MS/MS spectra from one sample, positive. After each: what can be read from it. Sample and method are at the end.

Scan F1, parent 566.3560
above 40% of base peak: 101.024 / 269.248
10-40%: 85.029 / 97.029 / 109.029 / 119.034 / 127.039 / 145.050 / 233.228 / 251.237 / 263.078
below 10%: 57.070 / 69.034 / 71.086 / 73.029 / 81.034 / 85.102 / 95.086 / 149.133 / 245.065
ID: Likely formula C27H48O11 ([M+NH4]+, ion C27H52NO11+). Class: Saccharolipids. RT 8.6 min.
Annotated peaks: 269.248 C17H33O2+; 263.078 C10H15O8+; 251.237 C17H31O+; 245.065 C10H13O7+; 149.133 C11H17+; 145.050 C6H9O4+; 127.039 C6H7O3+; 119.034 C4H7O4+; 109.029 C6H5O2+; 101.024 C4H5O3+; 97.029 C5H5O2+; 95.086 C7H11+; 85.102 C6H13+; 85.029 C4H5O2+; 81.034 C5H5O+; 73.029 C3H5O2+; 71.086 C5H11+; 69.034 C4H5O+; 57.070 C4H9+

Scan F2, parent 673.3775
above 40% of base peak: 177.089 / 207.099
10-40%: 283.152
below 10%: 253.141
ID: No annotation. RT 8.6 min.

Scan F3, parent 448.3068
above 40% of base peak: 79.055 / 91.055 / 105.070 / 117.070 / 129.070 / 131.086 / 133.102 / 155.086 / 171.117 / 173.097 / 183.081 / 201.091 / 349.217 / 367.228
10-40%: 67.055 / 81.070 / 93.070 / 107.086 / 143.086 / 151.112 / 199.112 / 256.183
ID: Composition C26H42NO5+; not identified further. RT 8.6 min.
Annotated peaks: 367.228 C24H31O3+ (C2H11NO2 lost); 349.217 C24H29O2+ (C2H13NO3 lost); 256.183 C18H24O+•; 201.091 C13H13O2+; 199.112 C14H15O+; 183.081 C13H11O+; 173.097 C12H13O+; 171.117 C13H15+; 155.086 C12H11+; 151.112 C10H15O+; 143.086 C11H11+; 133.102 C10H13+; 131.086 C10H11+; 129.070 C10H9+; 117.070 C9H9+; 107.086 C8H11+; 105.070 C8H9+; 93.070 C7H9+; 91.055 C7H7+; 81.070 C6H9+; 79.055 C6H7+; 67.055 C5H7+

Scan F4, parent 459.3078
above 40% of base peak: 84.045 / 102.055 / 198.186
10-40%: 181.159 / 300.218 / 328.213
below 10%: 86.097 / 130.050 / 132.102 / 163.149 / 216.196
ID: Likely formula C23H42N2O7 ([M+H]+, ion C23H43N2O7+). Class: Carboxylic acids and derivatives. RT 8.7 min.
Annotated peaks: 328.213 C17H30NO5+ (C6H13NO2 lost); 300.218 C16H30NO4+ (C7H13NO3 lost); 216.196 C12H26NO2+; 198.186 C12H24NO+; 181.159 C12H21O+; 163.149 C12H19+; 132.102 C6H14NO2+; 130.050 C5H8NO3+; 102.055 C4H8NO2+; 86.097 C5H12N+; 84.045 C4H6NO+

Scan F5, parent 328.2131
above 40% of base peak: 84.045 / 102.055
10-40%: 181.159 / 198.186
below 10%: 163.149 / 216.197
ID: Composition C17H30NO5+; not identified further. Class: Carboxylic acids and derivatives. RT 8.8 min.
Annotated peaks: 216.197 C12H26NO2+ (C5H4O3 lost); 198.186 C12H24NO+ (C5H6O4 lost); 181.159 C12H21O+ (C5H9NO4 lost); 163.149 C12H19+ (C5H11NO5 lost); 102.055 C4H8NO2+; 84.045 C4H6NO+

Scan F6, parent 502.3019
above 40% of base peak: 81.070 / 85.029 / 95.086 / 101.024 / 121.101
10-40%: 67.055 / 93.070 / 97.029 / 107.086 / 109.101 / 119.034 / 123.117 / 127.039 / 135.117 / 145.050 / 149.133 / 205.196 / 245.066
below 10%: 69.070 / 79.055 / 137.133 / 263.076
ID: Likely formula C25H40O9 ([M+NH4]+, ion C25H44NO9+). RT 8.8 min.
Annotated peaks: 263.076 C10H15O8+; 245.066 C10H13O7+; 205.196 C15H25+; 149.133 C11H17+; 145.050 C6H9O4+; 137.133 C10H17+; 135.117 C10H15+; 127.039 C6H7O3+; 123.117 C9H15+; 121.101 C9H13+; 119.034 C4H7O4+; 109.101 C8H13+; 107.086 C8H11+; 101.024 C4H5O3+; 97.029 C5H5O2+; 95.086 C7H11+; 93.070 C7H9+; 85.029 C4H5O2+; 81.070 C6H9+; 79.055 C6H7+; 69.070 C5H9+; 67.055 C5H7+

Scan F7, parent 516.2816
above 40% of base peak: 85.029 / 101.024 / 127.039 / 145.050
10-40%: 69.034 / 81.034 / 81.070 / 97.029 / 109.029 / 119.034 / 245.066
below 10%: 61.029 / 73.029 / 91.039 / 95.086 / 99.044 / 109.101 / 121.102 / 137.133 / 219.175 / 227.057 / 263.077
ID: Likely formula C25H38O10 ([M+NH4]+, ion C25H42NO10+). RT 8.9 min.
Annotated peaks: 263.077 C10H15O8+; 245.066 C10H13O7+; 227.057 C10H11O6+; 219.175 C15H23O+; 145.050 C6H9O4+; 137.133 C10H17+; 127.039 C6H7O3+; 121.102 C9H13+; 119.034 C4H7O4+; 109.101 C8H13+; 109.029 C6H5O2+; 101.024 C4H5O3+; 99.044 C5H7O2+; 97.029 C5H5O2+; 95.086 C7H11+; 91.039 C3H7O3+; 85.029 C4H5O2+; 81.070 C6H9+; 81.034 C5H5O+; 73.029 C3H5O2+; 69.034 C4H5O+; 61.029 C2H5O2+

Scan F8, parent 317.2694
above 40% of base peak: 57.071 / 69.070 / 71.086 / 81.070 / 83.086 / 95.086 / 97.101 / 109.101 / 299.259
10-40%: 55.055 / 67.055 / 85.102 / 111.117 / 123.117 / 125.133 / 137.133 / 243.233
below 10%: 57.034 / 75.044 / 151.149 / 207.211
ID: Composition C18H37O4+; not identified further. Class: Glycerolipids. RT 8.9 min.
Annotated peaks: 299.259 C18H35O3+ (H2O lost); 243.233 C15H31O2+ (C3H6O2 lost); 207.211 C15H27+ (C3H10O4 lost); 151.149 C11H19+ (C7H18O4 lost); 137.133 C10H17+ (C8H20O4 lost); 125.133 C9H17+ (C9H20O4 lost); 123.117 C9H15+ (C9H22O4 lost); 111.117 C8H15+; 109.101 C8H13+; 97.101 C7H13+; 95.086 C7H11+; 85.102 C6H13+; 83.086 C6H11+; 81.070 C6H9+; 75.044 C3H7O2+; 71.086 C5H11+; 69.070 C5H9+; 67.055 C5H7+; 57.071 C4H9+; 57.034 C3H5O+; 55.055 C4H7+

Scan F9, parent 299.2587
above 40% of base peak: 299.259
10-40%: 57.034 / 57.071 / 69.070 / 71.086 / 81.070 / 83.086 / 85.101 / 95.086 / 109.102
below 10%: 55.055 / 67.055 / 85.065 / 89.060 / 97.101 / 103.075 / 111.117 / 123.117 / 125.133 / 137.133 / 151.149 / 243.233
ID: Composition C18H35O3+; not identified further. Class: Glycerolipids. May be an in-source fragment of F8. RT 8.9 min.
Annotated peaks: 299.259 precursor; 243.233 C15H31O2+ (C3H4O lost); 151.149 C11H19+ (C7H16O3 lost); 137.133 C10H17+ (C8H18O3 lost); 125.133 C9H17+ (C9H18O3 lost); 123.117 C9H15+ (C9H20O3 lost); 111.117 C8H15+ (C10H20O3 lost); 109.102 C8H13+ (C10H22O3 lost); 103.075 C5H11O2+ (C13H24O lost); 97.101 C7H13+; 95.086 C7H11+; 85.101 C6H13+; 85.065 C5H9O+; 83.086 C6H11+; 81.070 C6H9+; 71.086 C5H11+; 69.070 C5H9+; 67.055 C5H7+; 57.071 C4H9+; 57.034 C3H5O+; 55.055 C4H7+

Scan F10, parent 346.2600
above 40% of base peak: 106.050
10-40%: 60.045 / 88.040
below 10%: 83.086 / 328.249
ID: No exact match. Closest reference: 3-hydroxylauroyl serine, CCCCCCCCCC(O)CC(=O)NC(CO)C(=O)O ([M+H]+ 304.2118), shifted by +42.0470 (+C3H6). Likely C18H35NO5, observed as [M+H]+. Probably C3H6 more (longer chain); the site is not known. RT 9.1 min.
Annotated peaks: 328.249 C18H34NO4+ (H2O lost); 106.050 C3H8NO3+; 88.040 C3H6NO2+; 83.086 C6H11+; 60.045 C2H6NO+

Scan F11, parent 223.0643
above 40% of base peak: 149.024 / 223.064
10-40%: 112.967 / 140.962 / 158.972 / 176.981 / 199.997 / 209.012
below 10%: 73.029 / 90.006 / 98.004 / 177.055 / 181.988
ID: No confident match or formula. RT 9.2 min.

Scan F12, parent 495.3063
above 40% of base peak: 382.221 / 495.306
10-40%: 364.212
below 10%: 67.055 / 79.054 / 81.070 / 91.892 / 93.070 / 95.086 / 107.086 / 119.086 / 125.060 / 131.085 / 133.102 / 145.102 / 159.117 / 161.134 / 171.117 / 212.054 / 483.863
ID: Likely formula C24H44N2O7 ([M+Na]+, ion C24H44N2NaO7+). Class: Carboxylic acids and derivatives. This ion alone may not settle the call. RT 9.2 min.
Annotated peaks: 495.306 precursor; 382.221 C18H33NNaO6+ (C6H11NO lost); 212.054 C7H11NNaO5+; 171.117 C13H15+; 159.117 C12H15+; 145.102 C11H13+; 133.102 C10H13+; 131.085 C10H11+; 125.060 C7H9O2+; 119.086 C9H11+; 107.086 C8H11+; 95.086 C7H11+; 93.070 C7H9+; 81.070 C6H9+; 79.054 C6H7+; 67.055 C5H7+

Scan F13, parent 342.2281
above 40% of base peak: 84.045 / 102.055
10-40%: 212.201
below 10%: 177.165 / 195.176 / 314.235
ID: Composition C18H32NO5+; not identified further. Class: Carboxylic acids and derivatives. RT 9.2 min.
Annotated peaks: 212.201 C13H26NO+ (C5H6O4 lost); 195.176 C13H23O+ (C5H9NO4 lost); 177.165 C13H21+ (C5H11NO5 lost); 102.055 C4H8NO2+; 84.045 C4H6NO+

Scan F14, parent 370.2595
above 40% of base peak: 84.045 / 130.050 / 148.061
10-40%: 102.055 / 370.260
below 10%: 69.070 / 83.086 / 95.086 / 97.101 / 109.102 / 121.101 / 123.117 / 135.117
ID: Likely formula C20H35NO5 ([M+H]+, ion C20H36NO5+). Class: Carboxylic acids and derivatives. RT 9.3 min.
Annotated peaks: 370.260 precursor; 148.061 C5H10NO4+; 135.117 C10H15+; 130.050 C5H8NO3+; 123.117 C9H15+; 121.101 C9H13+; 109.102 C8H13+; 102.055 C4H8NO2+; 97.101 C7H13+; 95.086 C7H11+; 84.045 C4H6NO+; 83.086 C6H11+; 69.070 C5H9+

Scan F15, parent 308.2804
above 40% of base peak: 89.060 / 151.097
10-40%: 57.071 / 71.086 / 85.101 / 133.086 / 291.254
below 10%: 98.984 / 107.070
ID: Likely formula C16H34O4 ([M+NH4]+, ion C16H38NO4+). Class: Organooxygen compounds. RT 9.7 min.
Annotated peaks: 291.254 C16H35O4+ (NH3 lost); 151.097 C6H15O4+ (C10H23N lost); 107.070 C4H11O3+; 85.101 C6H13+; 71.086 C5H11+; 57.071 C4H9+
Candidates for C16H34O4 [M+NH4]+, with the chance of each: 2-[2-(2-decoxyethoxy)ethoxy]ethanol, CCCCCCCCCCOCCOCCOCCO 0.49; 2-[2-[2-(8-methylnonoxy)ethoxy]ethoxy]ethanol, CC(C)CCCCCCCOCCOCCOCCO 0.14; 2-[2-[2-(3-methylnonoxy)ethoxy]ethoxy]ethanol, CCCCCCC(C)CCOCCOCCOCCO 0.06; 2-[2-[2-(7-methylnonoxy)ethoxy]ethoxy]ethanol, CCC(C)CCCCCCOCCOCCOCCO 0.04; other 0.27

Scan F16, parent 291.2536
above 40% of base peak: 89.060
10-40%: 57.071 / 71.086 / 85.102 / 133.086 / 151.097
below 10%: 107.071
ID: Composition C16H35O4+; not identified further. Class: Organooxygen compounds. Possibly an in-source product of F15. RT 9.7 min.
Annotated peaks: 151.097 C6H15O4+ (C10H20 lost); 107.071 C4H11O3+ (C12H24O lost); 85.102 C6H13+; 71.086 C5H11+; 57.071 C4H9+

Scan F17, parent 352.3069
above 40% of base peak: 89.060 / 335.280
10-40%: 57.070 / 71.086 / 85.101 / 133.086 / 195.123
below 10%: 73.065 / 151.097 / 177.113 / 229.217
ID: Likely formula C18H38O5 ([M+NH4]+, ion C18H42NO5+). Class: Organooxygen compounds. RT 9.8 min.
Annotated peaks: 335.280 C18H39O5+ (NH3 lost); 195.123 C8H19O5+ (C10H23N lost); 151.097 C6H15O4+; 85.101 C6H13+; 73.065 C4H9O+; 71.086 C5H11+; 57.070 C4H9+
Candidates for C18H38O5 [M+NH4]+, with the chance of each: 2-[2-[2-(2-decoxyethoxy)ethoxy]ethoxy]ethanol, CCCCCCCCCCOCCOCCOCCOCCO 0.37; 2-[2-[2-[2-(8-methylnonoxy)ethoxy]ethoxy]ethoxy]ethanol, CC(C)CCCCCCCOCCOCCOCCOCCO 0.05; other 0.58

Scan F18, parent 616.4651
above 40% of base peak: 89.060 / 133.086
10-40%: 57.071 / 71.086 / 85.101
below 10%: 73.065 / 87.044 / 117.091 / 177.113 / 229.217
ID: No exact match. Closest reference: Polidocanol, CCCCCCCCCCCCOCCOCCOCCOCCOCCOCCOCCOCCOCCO ([M+NH4]+ 600.4681), shifted by +15.9949 (+O). Likely C30H62O11, observed as [M+NH4]+. Reads as an extra oxygen (hydroxylated or oxidized form). Treat the relationship as a lead only. RT 9.8 min.
Annotated peaks: 229.217 C14H29O2+; 177.113 C8H17O4+; 133.086 C6H13O3+; 117.091 C6H13O2+; 89.060 C4H9O2+; 87.044 C4H7O2+; 85.101 C6H13+; 73.065 C4H9O+; 71.086 C5H11+; 57.071 C4H9+

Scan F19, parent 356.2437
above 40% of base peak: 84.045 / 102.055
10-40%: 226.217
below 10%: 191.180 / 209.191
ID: Composition C19H34NO5+; not identified further. Class: Carboxylic acids and derivatives. RT 9.8 min.
Annotated peaks: 226.217 C14H28NO+ (C5H6O4 lost); 209.191 C14H25O+ (C5H9NO4 lost); 191.180 C14H23+ (C5H11NO5 lost); 102.055 C4H8NO2+; 84.045 C4H6NO+

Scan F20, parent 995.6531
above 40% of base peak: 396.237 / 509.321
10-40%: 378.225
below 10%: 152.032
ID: Likely formula C25H46N2O7 ([2M+Na]+, ion C50H92N4NaO14+). Class: Carboxylic acids and derivatives. This ion alone may not settle the call. RT 9.8 min.
Annotated peaks: 152.032 C5H7NNaO3+

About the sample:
Source given for the study: AH 48
Mass spectrometer: Q Exactive
Study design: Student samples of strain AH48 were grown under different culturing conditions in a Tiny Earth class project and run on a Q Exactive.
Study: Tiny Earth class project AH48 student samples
